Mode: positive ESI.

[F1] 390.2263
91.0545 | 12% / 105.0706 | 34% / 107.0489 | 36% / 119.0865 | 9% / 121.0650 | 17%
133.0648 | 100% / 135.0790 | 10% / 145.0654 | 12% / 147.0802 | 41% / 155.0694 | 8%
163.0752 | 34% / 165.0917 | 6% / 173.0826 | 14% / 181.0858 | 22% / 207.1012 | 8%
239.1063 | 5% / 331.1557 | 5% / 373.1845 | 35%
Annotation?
Composition C22H32NO5+; not identified further. (p = 0.99). tR 664 s.

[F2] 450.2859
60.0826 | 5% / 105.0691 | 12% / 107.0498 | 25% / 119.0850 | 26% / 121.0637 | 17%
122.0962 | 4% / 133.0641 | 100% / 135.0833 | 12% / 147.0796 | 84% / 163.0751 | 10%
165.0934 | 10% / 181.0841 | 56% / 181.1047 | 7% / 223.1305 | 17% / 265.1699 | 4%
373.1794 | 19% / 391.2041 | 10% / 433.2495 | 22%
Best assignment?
Ion C25H40NO6+, likely [M+NH4]+ of C25H36O6; structure open. (p = 0.98). tR 664 s.

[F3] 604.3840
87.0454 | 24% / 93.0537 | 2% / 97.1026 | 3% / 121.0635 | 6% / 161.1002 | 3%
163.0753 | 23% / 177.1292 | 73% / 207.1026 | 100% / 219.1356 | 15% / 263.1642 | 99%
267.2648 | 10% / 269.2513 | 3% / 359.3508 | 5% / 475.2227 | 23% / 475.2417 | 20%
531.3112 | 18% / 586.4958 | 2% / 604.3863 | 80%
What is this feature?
[M+NH4]+ of C34H50O8: Cc1cc(CCC(=O)OCCOCCOCCOC(=O)CCc2cc(C)c(O)c(C(C)(C)C)c2)cc(C(C)(C)C)c1O, or an isomer much like it. Class: Benzene and substituted derivatives. (p = 0.90). tR 665 s.
Candidates for C34H50O8 [M+NH4]+, with the chance of each: Cc1cc(CCC(=O)OCCOCCOCCOC(=O)CCc2cc(C)c(O)c(C(C)(C)C)c2)cc(C(C)(C)C)c1O 0.41; not listed 0.59

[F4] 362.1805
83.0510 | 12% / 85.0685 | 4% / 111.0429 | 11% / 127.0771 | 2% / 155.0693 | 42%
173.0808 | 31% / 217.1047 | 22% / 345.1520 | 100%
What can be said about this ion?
Ion C16H28NO8+, likely [M+NH4]+ of C16H24O8; structure open. Class: Carboxylic acids and derivatives. (p = 0.99). tR 666 s.
Candidates for C16H24O8 [M+NH4]+, with the chance of each: 1,4,11,14-tetraoxacycloicosane-5,10,15,20-tetrone, O=C1CCCCC(=O)OCCOC(=O)CCCCC(=O)OCCO1 0.33; 1,6,11,16-tetraoxacycloicosane-2,5,12,15-tetrone, O=C1CCC(=O)OCCCCOC(=O)CCC(=O)OCCCCO1 0.03; not listed 0.64

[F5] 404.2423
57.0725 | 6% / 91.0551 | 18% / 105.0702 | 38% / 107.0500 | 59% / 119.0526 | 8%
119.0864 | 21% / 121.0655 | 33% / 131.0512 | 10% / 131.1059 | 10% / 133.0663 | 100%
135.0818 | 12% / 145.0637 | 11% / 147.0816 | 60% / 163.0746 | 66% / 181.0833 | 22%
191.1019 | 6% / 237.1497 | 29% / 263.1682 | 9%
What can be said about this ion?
Composition C23H34NO5+; not identified further. (p = 0.98). tR 666 s.

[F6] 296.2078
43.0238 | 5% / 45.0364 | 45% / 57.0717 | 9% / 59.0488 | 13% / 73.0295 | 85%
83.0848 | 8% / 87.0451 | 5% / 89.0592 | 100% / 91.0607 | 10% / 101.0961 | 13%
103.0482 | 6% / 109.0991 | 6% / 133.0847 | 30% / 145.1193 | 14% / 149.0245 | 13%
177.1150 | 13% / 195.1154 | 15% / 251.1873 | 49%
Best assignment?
Ion C13H30NO6+, likely [M+NH4]+ of C13H26O6; structure open. (p = 0.90). tR 666 s.
Candidates for C13H26O6 [M+NH4]+, with the chance of each: CCCCOCCOCCOCCOCCOC=O (in silico) 0.22; not listed 0.78

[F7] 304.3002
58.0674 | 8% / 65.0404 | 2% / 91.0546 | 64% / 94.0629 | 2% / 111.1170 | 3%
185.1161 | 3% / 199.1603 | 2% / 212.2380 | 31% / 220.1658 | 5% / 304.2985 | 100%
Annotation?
[M]+ of C21H38N: Benzododecinium, CCCCCCCCCCCC[N+](C)(C)Cc1ccccc1, or an isomer much like it. Class: Benzene and substituted derivatives. (p = 0.94). tR 666 s.
Candidates for C21H38N [M]+, with the chance of each: Benzododecinium, CCCCCCCCCCCC[N+](C)(C)Cc1ccccc1 0.48; not listed 0.52

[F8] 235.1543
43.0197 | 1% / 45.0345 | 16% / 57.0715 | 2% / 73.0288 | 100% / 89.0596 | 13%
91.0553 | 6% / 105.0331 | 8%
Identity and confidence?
Ion C11H23O5+, likely [M+H]+ of C11H22O5; structure open. (p = 0.98). tR 668 s.
Candidates for C11H22O5 [M+H]+, with the chance of each: 2-[2-(2-butoxyethoxy)ethoxy]ethyl formate, CCCCOCCOCCOCCOC=O 0.23; not listed 0.77

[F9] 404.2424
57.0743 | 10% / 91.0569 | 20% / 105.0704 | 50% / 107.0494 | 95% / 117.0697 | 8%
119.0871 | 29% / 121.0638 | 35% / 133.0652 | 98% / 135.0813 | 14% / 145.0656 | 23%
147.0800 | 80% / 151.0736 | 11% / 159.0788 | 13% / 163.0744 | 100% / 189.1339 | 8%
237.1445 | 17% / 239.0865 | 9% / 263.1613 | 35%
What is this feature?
Composition C23H34NO5+; not identified further. (p = 0.98). tR 668 s.

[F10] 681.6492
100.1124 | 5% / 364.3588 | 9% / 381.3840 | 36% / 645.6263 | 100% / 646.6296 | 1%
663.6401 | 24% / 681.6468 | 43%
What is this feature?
Composition C42H85N2O4+; not identified further. (p = 0.98). tR 668 s.

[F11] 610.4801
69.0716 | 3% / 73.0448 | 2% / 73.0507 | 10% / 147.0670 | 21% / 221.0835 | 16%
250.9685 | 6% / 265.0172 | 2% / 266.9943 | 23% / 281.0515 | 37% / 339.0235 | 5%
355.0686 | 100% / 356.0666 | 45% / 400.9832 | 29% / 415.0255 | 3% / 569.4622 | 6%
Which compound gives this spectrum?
Not annotated. tR 670 s.

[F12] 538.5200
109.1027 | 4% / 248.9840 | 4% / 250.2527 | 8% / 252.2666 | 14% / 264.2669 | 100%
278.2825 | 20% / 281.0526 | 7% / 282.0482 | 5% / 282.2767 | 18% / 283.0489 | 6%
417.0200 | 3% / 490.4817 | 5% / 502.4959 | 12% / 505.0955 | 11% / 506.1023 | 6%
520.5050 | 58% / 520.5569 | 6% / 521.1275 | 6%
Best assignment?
ceramide; Cer 18:1;O2/16:0; C34H67NO3; [M+H]+. tR 672 s.

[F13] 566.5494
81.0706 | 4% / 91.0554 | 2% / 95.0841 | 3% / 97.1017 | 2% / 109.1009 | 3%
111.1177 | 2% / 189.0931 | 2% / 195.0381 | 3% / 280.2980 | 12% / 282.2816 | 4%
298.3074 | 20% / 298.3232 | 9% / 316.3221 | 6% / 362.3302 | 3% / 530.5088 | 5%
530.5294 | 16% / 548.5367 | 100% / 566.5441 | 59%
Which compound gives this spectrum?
Level 3: related to Cer 34:0;O2, with +C2H2 (+26.0157 Da). 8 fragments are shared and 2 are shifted. Ion C36H72NO3+, neutral C36H71NO3. Most simply C2H2 more (two carbons and a double bond), position undetermined. The formula is firmer than the structure. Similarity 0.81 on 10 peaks. tR 677 s.

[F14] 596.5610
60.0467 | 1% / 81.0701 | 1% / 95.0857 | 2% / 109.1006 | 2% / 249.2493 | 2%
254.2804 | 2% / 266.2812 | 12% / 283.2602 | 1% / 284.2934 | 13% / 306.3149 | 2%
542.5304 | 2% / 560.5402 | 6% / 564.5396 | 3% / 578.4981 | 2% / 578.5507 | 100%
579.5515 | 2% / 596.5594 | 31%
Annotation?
Ion C37H74NO4+, likely [M+H]+ of C37H73NO4; structure open. (p = 0.98). tR 682 s.

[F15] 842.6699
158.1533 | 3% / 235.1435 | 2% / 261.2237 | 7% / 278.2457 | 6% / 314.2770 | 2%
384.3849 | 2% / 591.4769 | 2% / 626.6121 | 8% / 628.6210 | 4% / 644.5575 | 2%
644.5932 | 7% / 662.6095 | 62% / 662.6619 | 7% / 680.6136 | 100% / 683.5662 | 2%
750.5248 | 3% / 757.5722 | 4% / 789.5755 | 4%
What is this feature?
Ion C48H92NO10+, likely [M+H]+ of C48H91NO10; structure open. Class: Sphingolipids. (p = 0.96). tR 684 s.

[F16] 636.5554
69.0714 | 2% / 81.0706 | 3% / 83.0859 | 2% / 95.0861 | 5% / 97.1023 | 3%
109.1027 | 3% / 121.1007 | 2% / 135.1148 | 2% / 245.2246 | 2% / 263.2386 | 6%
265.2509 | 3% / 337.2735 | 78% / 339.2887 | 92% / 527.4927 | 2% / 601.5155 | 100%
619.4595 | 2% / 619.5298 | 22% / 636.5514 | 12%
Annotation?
Lipid: DG 18:1_18:2 (C39H70O5, [M+NH4]+). tR 688 s.

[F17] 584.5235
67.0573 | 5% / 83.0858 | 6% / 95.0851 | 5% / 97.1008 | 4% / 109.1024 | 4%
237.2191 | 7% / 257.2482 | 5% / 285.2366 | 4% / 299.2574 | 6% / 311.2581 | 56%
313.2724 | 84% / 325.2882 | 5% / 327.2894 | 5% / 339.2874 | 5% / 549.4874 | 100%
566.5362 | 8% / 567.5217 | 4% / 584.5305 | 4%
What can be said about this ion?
Level 3: DG 16:0_16:1 | C35H66O5 | [M+NH4]+. tR 689 s.

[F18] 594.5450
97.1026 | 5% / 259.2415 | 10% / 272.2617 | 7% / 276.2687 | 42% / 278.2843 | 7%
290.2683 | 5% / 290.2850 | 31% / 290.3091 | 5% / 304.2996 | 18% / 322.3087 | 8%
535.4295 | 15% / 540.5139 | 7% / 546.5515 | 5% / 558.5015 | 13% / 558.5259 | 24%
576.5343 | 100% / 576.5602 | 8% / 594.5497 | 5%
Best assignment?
Ion C37H72NO4+, likely [M+H]+ of C37H71NO4; structure open. (p = 0.74). tR 690 s.

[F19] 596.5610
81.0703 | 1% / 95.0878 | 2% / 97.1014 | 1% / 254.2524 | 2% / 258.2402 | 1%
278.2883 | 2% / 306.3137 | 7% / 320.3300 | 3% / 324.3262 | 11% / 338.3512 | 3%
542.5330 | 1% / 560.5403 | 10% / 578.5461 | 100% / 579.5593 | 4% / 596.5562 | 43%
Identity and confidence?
Lipid Cer 37:1;O3 (C37H73NO4, [M+H]+); chains and positions are not fixed. (p = 0.94). tR 697 s.

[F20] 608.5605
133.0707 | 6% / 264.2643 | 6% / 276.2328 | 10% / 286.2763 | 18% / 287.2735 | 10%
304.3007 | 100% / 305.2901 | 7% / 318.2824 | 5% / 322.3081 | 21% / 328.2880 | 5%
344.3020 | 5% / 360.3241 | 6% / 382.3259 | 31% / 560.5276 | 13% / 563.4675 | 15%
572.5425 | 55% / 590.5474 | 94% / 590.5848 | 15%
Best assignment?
Composition C38H74NO4+; not identified further. (p = 1.00). tR 699 s.

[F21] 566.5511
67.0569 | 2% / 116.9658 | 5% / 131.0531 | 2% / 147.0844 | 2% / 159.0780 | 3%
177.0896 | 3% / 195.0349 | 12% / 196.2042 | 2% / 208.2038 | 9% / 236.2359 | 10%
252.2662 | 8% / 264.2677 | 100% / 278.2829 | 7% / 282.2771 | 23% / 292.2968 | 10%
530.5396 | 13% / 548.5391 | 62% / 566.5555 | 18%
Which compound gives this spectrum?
[M+H]+ of Cer 18:1;O2/18:0, C36H71NO3 (rule-based lipid annotation). tR 712 s.

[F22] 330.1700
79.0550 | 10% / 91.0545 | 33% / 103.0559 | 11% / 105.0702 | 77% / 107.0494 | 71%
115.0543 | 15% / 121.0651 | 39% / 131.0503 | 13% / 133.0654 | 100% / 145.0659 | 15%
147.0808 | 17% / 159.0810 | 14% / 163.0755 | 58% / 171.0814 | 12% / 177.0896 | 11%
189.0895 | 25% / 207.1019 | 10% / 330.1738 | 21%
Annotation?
Formula C19H20O4, ion [M+NH4]+. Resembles 2,2`-{Methylenebis[(4,1-phenylene)oxymethylene]}bis(oxirane) (c1cc(OCC2CO2)ccc1Cc1ccc(OCC2CO2)cc1) but not peak for peak; possibly an isomer. tR 713 s.

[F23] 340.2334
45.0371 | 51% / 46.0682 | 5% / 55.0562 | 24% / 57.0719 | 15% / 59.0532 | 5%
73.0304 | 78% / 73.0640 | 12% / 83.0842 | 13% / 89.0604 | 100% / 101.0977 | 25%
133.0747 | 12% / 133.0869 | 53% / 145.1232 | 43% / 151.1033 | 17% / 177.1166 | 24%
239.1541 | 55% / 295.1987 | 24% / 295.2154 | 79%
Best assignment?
Composition C15H34NO7+; not identified further. (p = 0.92). tR 713 s.

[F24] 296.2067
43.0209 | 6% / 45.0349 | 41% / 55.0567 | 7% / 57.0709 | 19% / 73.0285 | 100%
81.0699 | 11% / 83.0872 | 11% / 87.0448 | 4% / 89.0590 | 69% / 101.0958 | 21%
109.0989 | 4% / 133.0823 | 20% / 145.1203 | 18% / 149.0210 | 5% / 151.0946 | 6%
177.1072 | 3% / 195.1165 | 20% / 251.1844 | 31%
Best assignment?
Ion C13H30NO6+, likely [M+NH4]+ of C13H26O6; structure open. (p = 0.92). tR 713 s.
Candidates for C13H26O6 [M+NH4]+, with the chance of each: CCCCOCCOCCOCCOCCOC=O (in silico) 0.22; not listed 0.78

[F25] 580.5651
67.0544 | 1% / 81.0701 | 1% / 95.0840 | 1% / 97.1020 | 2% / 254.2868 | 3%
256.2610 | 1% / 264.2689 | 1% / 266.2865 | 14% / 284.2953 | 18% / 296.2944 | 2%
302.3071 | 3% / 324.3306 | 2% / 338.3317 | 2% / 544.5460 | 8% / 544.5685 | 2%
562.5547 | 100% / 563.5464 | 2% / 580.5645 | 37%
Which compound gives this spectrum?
Ion C37H74NO3+, likely [M+H]+ of C37H73NO3; structure open. Class: Sphingolipids. (p = 0.98). tR 714 s.

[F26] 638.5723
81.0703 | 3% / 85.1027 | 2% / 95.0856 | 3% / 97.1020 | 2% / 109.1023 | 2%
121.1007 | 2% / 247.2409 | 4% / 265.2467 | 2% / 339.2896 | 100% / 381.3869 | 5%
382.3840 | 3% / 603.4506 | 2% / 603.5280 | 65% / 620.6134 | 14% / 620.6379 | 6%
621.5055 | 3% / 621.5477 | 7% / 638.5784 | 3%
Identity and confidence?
Composition C39H76NO5+; not identified further. (p = 1.00). tR 718 s.

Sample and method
Source given for the study: unidentified soil organisms
Instrument: TripleTOF 5600
Material: soil
Method: positive mode, TripleTOF 5600
Title: Nitrogen deposition soil samples
